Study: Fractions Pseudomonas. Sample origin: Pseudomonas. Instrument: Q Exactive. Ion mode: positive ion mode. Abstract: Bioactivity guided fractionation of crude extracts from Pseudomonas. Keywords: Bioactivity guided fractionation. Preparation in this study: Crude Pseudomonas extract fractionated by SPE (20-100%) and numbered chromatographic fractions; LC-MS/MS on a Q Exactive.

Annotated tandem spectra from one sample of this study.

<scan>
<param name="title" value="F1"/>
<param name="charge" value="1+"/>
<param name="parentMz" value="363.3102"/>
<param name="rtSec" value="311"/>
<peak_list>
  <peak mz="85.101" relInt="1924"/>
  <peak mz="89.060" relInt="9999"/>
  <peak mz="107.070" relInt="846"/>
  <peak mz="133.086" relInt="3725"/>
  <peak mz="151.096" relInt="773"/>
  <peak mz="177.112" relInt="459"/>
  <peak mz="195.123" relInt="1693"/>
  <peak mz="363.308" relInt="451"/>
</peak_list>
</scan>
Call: Ion formula C20H43O5+; adduct and structure open. Likely class: Organooxygen compounds. Confidence 1.00.
Peak formulas, by exact mass: m/z 363.308 C20H43O5+ precursor; m/z 195.123 C8H19O5+; m/z 151.096 C6H15O4+; m/z 107.070 C4H11O3+; m/z 85.101 C6H13+

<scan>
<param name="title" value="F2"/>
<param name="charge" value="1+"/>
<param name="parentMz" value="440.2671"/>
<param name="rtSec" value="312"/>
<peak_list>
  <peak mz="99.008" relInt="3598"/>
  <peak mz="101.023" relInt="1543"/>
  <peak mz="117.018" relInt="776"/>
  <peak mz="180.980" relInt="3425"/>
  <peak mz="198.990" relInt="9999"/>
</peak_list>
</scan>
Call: C20H38O7S, [M+NH4]+: Docusate or an isomer (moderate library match). CCCCC(CC)COC(=O)CC(C(=O)OCC(CC)CCCC)S(=O)(=O)O. Belongs to Fatty Acyls.
Peak formulas, by exact mass: m/z 198.990 C4H7O7S+; m/z 180.980 C4H5O6S+; m/z 117.018 C4H5O4+; m/z 101.023 C4H5O3+; m/z 99.008 C4H3O3+

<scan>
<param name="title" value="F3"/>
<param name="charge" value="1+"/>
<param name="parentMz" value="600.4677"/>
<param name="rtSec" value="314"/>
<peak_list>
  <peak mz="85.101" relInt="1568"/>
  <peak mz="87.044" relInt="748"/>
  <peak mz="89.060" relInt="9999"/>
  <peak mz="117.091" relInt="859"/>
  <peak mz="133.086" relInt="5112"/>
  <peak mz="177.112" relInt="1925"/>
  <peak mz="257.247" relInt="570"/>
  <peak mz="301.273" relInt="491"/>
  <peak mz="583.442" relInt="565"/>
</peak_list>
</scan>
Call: Ion formula C30H66NO10+; adduct and structure open. Likely class: Organooxygen compounds. Confidence 1.00.
Peak formulas, by exact mass: m/z 583.442 C30H63O10+; m/z 301.273 C18H37O3+; m/z 257.247 C16H33O2+; m/z 177.112 C8H17O4+; m/z 133.086 C6H13O3+; m/z 117.091 C6H13O2+; m/z 89.060 C4H9O2+; m/z 87.044 C4H7O2+; m/z 85.101 C6H13+

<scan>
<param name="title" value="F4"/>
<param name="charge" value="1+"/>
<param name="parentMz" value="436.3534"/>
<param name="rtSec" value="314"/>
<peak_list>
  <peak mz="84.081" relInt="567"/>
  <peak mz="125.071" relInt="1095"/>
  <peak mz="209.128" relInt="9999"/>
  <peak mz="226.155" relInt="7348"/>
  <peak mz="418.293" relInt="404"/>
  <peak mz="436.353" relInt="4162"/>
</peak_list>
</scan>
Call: Tentative composition C25H46N3O3+. Confidence 0.82.
Peak formulas, by exact mass: m/z 436.353 C25H46N3O3+ precursor; m/z 226.155 C11H20N3O2+; m/z 209.128 C11H17N2O2+; m/z 125.071 C6H9N2O+; m/z 84.081 C5H10N+

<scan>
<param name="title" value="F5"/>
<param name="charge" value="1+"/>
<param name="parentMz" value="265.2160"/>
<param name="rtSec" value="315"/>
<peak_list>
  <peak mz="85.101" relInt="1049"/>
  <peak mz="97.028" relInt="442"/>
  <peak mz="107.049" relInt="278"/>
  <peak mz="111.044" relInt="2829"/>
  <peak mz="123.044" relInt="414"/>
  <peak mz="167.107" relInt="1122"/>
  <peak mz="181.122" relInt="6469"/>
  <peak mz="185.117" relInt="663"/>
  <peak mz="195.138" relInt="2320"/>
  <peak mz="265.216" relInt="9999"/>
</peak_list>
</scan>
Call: Ion formula C17H29O2+; adduct and structure open. Likely class: Phenols. Confidence 1.00.
Peak formulas, by exact mass: m/z 265.216 C17H29O2+ precursor; m/z 195.138 C12H19O2+; m/z 181.122 C11H17O2+; m/z 167.107 C10H15O2+; m/z 123.044 C7H7O2+; m/z 111.044 C6H7O2+; m/z 107.049 C7H7O+; m/z 97.028 C5H5O2+; m/z 85.101 C6H13+

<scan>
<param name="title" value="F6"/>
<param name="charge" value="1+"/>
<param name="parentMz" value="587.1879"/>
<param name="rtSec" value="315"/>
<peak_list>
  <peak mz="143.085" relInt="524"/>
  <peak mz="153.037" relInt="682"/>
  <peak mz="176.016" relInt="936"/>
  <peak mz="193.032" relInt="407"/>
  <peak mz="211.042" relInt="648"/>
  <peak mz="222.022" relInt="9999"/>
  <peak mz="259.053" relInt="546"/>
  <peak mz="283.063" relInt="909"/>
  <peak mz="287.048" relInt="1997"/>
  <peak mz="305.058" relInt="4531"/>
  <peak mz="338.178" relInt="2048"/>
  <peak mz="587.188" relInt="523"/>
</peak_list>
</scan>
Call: C29H35N2O7S2+; most likely C29H34N2O7S2 as [M+H]+. No structure assigned. Confidence 0.93.
Peak formulas, by exact mass: m/z 587.188 C29H35N2O7S2+ precursor; m/z 338.178 C18H28NO3S+; m/z 283.063 C13H15O5S+; m/z 222.022 C10H8NO3S+; m/z 211.042 C10H11O3S+; m/z 193.032 C10H9O2S+; m/z 176.016 C9H6NOS+; m/z 153.037 C8H9OS+; m/z 143.085 C11H11+

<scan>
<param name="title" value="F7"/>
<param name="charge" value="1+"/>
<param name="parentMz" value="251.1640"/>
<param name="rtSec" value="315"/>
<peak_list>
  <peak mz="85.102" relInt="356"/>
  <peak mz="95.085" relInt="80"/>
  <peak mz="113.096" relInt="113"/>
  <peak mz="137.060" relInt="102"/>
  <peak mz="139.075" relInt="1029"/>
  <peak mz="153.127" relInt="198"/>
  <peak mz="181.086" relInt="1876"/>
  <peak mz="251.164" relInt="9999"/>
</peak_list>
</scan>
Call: Ion formula C15H23O3+; adduct and structure open. May be an in-source fragment. Confidence 1.00.
Peak formulas, by exact mass: m/z 251.164 C15H23O3+ precursor; m/z 181.086 C10H13O3+; m/z 153.127 C10H17O+; m/z 139.075 C8H11O2+; m/z 137.060 C8H9O2+; m/z 113.096 C7H13O+; m/z 95.085 C7H11+; m/z 85.102 C6H13+

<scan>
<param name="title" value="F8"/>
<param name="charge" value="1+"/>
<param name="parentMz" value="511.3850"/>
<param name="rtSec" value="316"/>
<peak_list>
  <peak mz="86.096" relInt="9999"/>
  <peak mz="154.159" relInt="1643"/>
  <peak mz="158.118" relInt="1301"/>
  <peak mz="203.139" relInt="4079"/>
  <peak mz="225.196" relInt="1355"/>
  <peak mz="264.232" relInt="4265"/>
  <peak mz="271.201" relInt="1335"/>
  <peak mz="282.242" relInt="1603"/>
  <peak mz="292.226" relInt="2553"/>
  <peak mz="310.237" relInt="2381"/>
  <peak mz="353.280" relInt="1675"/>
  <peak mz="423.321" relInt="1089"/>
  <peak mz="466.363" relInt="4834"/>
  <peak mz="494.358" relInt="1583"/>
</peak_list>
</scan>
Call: C27H51N4O5+; most likely C27H47N3O5 as [M+NH4]+. No structure assigned. Confidence 0.97.
Peak formulas, by exact mass: m/z 494.358 C27H48N3O5+; m/z 466.363 C26H48N3O4+; m/z 423.321 C24H43N2O4+; m/z 353.280 C20H37N2O3+; m/z 310.237 C18H32NO3+; m/z 292.226 C18H30NO2+; m/z 282.242 C17H32NO2+; m/z 271.201 C14H27N2O3+; m/z 264.232 C17H30NO+; m/z 225.196 C13H25N2O+; m/z 203.139 C9H19N2O3+; m/z 158.118 C8H16NO2+; m/z 154.159 C10H20N+; m/z 86.096 C5H12N+

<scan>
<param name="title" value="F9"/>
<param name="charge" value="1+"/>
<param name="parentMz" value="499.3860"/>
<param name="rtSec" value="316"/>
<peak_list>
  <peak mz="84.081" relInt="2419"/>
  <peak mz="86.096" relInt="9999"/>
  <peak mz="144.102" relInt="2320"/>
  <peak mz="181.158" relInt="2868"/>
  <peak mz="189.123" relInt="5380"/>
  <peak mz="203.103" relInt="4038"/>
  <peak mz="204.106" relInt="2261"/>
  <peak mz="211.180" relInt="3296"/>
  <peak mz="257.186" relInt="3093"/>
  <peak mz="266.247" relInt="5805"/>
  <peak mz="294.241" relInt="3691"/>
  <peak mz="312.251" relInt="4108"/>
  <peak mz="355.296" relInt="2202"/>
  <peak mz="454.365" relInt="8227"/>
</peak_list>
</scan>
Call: C26H51N4O5+; most likely C26H47N3O5 as [M+NH4]+. No structure assigned. Likely class: Peptidomimetics. Confidence 0.97.
Peak formulas, by exact mass: m/z 454.365 C25H48N3O4+; m/z 355.296 C20H39N2O3+; m/z 266.247 C17H32NO+; m/z 257.186 C13H25N2O3+; m/z 211.180 C12H23N2O+; m/z 203.103 C8H15N2O4+; m/z 189.123 C8H17N2O3+; m/z 181.158 C12H21O+; m/z 144.102 C7H14NO2+; m/z 86.096 C5H12N+; m/z 84.081 C5H10N+

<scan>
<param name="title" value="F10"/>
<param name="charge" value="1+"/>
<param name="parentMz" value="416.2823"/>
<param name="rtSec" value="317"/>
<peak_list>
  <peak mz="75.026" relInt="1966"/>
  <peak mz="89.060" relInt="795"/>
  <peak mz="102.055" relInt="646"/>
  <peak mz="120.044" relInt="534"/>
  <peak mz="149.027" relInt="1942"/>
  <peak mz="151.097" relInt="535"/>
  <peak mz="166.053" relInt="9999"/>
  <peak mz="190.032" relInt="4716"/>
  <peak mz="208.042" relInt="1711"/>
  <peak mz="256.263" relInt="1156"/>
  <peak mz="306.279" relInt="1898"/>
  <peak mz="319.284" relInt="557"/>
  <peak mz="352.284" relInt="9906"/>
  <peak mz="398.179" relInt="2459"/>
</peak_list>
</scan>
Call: C22H42NO4S+; most likely C22H41NO4S as [M+H]+. No structure assigned. Confidence 0.96.
Peak formulas, by exact mass: m/z 352.284 C21H38NO3+; m/z 319.284 C18H39O4+; m/z 306.279 C20H36NO+; m/z 256.263 C16H34NO+; m/z 166.053 C5H12NO3S+; m/z 151.097 C6H15O4+; m/z 149.027 C5H9O3S+; m/z 120.044 C7H6NO+; m/z 102.055 C4H8NO2+; m/z 75.026 C3H7S+

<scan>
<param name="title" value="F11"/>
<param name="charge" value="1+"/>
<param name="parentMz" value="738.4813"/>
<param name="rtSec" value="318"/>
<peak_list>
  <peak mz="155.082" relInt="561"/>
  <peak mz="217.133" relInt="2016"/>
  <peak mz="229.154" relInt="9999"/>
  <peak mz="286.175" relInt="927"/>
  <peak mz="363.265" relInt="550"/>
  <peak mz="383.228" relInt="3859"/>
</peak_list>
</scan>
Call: Not annotated.

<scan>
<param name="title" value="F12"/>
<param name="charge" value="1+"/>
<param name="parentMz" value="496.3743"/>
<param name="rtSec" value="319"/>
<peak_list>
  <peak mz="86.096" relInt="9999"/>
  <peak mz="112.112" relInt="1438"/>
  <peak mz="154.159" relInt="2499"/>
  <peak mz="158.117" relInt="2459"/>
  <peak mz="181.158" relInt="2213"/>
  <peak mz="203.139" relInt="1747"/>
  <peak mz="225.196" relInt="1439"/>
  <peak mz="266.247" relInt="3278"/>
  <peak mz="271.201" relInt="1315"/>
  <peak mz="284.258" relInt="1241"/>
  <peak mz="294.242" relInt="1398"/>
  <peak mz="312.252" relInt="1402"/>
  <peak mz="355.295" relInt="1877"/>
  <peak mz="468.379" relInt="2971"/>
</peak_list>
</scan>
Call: C27H50N3O5+; most likely C27H49N3O5 as [M+H]+. No structure assigned. Confidence 1.00.
Peak formulas, by exact mass: m/z 468.379 C26H50N3O4+; m/z 355.295 C20H39N2O3+; m/z 312.252 C18H34NO3+; m/z 294.242 C18H32NO2+; m/z 284.258 C17H34NO2+; m/z 271.201 C14H27N2O3+; m/z 266.247 C17H32NO+; m/z 225.196 C13H25N2O+; m/z 203.139 C9H19N2O3+; m/z 181.158 C12H21O+; m/z 158.117 C8H16NO2+; m/z 154.159 C10H20N+; m/z 112.112 C7H14N+; m/z 86.096 C5H12N+
Chance of each structure for C27H49N3O5 [M+H]+: CCCCCCCCCC1CC(=O)NC(CC(C)C)C(=O)NC(CC(C)C)C(=O)NC(C)C(=O)O1 (in silico) (0.14); CCCCCCCCCC1CC(=O)NC(CC(C)C)C(=O)NC(C)C(=O)NC(CC(C)C)C(=O)O1 (in silico) (0.03); other (0.83)

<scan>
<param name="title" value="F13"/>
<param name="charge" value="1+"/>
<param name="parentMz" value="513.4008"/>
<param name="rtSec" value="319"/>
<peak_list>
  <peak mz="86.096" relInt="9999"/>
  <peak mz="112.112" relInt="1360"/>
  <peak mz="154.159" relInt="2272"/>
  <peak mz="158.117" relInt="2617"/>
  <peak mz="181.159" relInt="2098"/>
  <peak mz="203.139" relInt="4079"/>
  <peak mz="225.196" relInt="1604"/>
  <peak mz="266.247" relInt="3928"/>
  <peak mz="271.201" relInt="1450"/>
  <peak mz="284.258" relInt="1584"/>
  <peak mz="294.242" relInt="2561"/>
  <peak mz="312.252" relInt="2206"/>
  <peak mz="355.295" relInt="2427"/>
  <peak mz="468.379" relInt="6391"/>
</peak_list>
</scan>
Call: C27H53N4O5+; most likely C27H49N3O5 as [M+NH4]+. No structure assigned. Confidence 0.99.
Peak formulas, by exact mass: m/z 468.379 C26H50N3O4+; m/z 355.295 C20H39N2O3+; m/z 312.252 C18H34NO3+; m/z 294.242 C18H32NO2+; m/z 284.258 C17H34NO2+; m/z 271.201 C14H27N2O3+; m/z 266.247 C17H32NO+; m/z 225.196 C13H25N2O+; m/z 203.139 C9H19N2O3+; m/z 181.159 C12H21O+; m/z 158.117 C8H16NO2+; m/z 154.159 C10H20N+; m/z 112.112 C7H14N+; m/z 86.096 C5H12N+

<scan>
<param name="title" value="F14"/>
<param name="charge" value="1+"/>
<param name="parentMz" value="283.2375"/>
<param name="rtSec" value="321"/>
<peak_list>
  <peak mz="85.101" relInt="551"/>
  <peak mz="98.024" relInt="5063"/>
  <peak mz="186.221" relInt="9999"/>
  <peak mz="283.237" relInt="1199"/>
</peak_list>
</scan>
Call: Tentative composition C16H31N2O2+. Confidence 0.81.
Peak formulas, by exact mass: m/z 283.237 C16H31N2O2+ precursor; m/z 186.221 C12H28N+; m/z 98.024 C4H4NO2+; m/z 85.101 C6H13+

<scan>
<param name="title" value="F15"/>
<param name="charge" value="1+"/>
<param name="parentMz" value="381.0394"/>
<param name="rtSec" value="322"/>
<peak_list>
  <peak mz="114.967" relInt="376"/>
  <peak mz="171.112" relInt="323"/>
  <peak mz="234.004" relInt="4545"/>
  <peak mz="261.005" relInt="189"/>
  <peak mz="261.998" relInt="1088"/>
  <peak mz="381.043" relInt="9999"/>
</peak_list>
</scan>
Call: Unassigned.

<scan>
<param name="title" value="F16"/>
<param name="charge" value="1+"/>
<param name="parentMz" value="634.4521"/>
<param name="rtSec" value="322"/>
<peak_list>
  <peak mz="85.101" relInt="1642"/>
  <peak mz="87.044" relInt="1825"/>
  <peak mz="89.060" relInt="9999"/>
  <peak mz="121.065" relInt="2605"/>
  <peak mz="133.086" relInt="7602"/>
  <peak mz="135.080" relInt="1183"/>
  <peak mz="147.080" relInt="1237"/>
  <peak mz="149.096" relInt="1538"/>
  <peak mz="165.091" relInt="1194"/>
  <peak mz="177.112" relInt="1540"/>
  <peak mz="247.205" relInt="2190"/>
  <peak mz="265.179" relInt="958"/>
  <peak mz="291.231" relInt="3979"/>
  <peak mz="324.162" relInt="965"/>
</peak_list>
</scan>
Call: Level 3: C33H60O10 | [M+NH4]+ | Nonoxynol-9 or isomer | CCCCCCCCCc1ccc(OCCOCCOCCOCCOCCOCCOCCOCCOCCO)cc1. Belongs to Benzenoids > Phenol ethers.
Peak formulas, by exact mass: m/z 291.231 C19H31O2+; m/z 247.205 C17H27O+; m/z 177.112 C8H17O4+; m/z 165.091 C10H13O2+; m/z 149.096 C10H13O+; m/z 147.080 C10H11O+; m/z 135.080 C9H11O+; m/z 133.086 C6H13O3+; m/z 121.065 C8H9O+; m/z 89.060 C4H9O2+; m/z 87.044 C4H7O2+; m/z 85.101 C6H13+

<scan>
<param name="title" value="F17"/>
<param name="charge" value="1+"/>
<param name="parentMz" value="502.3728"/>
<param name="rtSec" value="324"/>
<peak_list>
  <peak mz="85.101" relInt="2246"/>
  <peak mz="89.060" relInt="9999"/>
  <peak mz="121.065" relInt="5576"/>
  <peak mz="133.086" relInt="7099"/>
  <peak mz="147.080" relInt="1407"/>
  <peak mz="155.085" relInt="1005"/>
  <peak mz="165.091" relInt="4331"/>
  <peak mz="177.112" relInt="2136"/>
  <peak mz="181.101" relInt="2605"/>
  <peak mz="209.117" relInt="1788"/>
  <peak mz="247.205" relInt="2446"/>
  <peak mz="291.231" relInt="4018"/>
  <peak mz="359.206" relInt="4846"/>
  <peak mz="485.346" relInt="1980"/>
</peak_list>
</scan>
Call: Ion formula C27H52NO7+; adduct and structure open. Likely class: Benzene and substituted derivatives. Confidence 1.00.
Peak formulas, by exact mass: m/z 485.346 C27H49O7+; m/z 359.206 C18H31O7+; m/z 247.205 C17H27O+; m/z 209.117 C12H17O3+; m/z 181.101 C14H13+; m/z 165.091 C10H13O2+; m/z 155.085 C12H11+; m/z 147.080 C10H11O+; m/z 121.065 C8H9O+; m/z 85.101 C6H13+

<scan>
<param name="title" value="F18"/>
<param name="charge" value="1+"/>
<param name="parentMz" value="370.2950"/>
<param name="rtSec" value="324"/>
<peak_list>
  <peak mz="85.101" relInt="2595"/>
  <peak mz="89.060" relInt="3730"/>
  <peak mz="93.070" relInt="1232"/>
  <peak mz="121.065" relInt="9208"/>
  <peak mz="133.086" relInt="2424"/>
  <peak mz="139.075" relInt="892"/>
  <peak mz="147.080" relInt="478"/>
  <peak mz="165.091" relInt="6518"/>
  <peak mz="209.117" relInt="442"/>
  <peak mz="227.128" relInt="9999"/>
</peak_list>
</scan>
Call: C21H40NO4+; most likely C21H36O4 as [M+NH4]+. No structure assigned. Likely class: Phenol ethers. Confidence 0.99.
Peak formulas, by exact mass: m/z 227.128 C12H19O4+; m/z 165.091 C10H13O2+; m/z 147.080 C10H11O+; m/z 139.075 C8H11O2+; m/z 121.065 C8H9O+; m/z 93.070 C7H9+; m/z 85.101 C6H13+
Chance of each structure for C21H36O4 [M+NH4]+: CCCCCCC(C)(C)c1ccc(OCCOCCOCCO)cc1 (0.29); other (0.71)

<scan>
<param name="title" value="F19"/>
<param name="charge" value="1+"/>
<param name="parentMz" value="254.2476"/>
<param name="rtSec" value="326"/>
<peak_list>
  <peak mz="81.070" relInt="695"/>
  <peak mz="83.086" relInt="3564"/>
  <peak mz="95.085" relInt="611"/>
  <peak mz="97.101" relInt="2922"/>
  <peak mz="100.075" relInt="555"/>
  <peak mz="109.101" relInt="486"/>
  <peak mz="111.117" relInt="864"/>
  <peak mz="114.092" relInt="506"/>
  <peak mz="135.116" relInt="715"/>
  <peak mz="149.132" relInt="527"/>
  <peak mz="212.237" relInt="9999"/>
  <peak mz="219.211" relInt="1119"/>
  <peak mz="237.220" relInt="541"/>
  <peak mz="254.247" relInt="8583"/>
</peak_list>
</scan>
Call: Ion formula C16H32NO+; adduct and structure open. Confidence 0.99.
Peak formulas, by exact mass: m/z 254.247 C16H32NO+ precursor; m/z 237.220 C16H29O+; m/z 219.211 C16H27+; m/z 212.237 C14H30N+; m/z 135.116 C10H15+; m/z 114.092 C6H12NO+; m/z 111.117 C8H15+; m/z 109.101 C8H13+; m/z 100.075 C5H10NO+; m/z 97.101 C7H13+; m/z 95.085 C7H11+; m/z 83.086 C6H11+; m/z 81.070 C6H9+

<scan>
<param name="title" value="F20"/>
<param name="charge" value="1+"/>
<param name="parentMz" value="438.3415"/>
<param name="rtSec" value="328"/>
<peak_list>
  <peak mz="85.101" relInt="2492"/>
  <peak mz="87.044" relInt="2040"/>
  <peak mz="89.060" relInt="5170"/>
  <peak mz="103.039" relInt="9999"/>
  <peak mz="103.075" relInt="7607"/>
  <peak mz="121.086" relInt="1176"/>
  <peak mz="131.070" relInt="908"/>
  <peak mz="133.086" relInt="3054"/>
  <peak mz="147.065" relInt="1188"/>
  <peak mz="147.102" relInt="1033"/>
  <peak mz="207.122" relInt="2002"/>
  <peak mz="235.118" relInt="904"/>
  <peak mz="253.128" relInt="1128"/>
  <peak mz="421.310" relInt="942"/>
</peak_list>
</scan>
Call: C22H48NO7+; most likely C22H44O7 as [M+NH4]+. No structure assigned. Confidence 0.90.
Peak formulas, by exact mass: m/z 253.128 C10H21O7+; m/z 235.118 C10H19O6+; m/z 207.122 C9H19O5+; m/z 147.102 C7H15O3+; m/z 147.065 C6H11O4+; m/z 133.086 C6H13O3+; m/z 131.070 C6H11O3+; m/z 121.086 C5H13O3+; m/z 103.075 C5H11O2+; m/z 103.039 C4H7O3+; m/z 89.060 C4H9O2+; m/z 87.044 C4H7O2+; m/z 85.101 C6H13+
Chance of each structure for C22H44O7 [M+NH4]+: 3,6,9,12,15-Pentaoxaheptacosanoicacid, CCCCCCCCCCCCOCCOCCOCCOCCOCC(=O)O (0.30); CCCCCCCCCCCCOC(=O)COCCOCCOCCOCCO (in silico) (0.03); other (0.67)
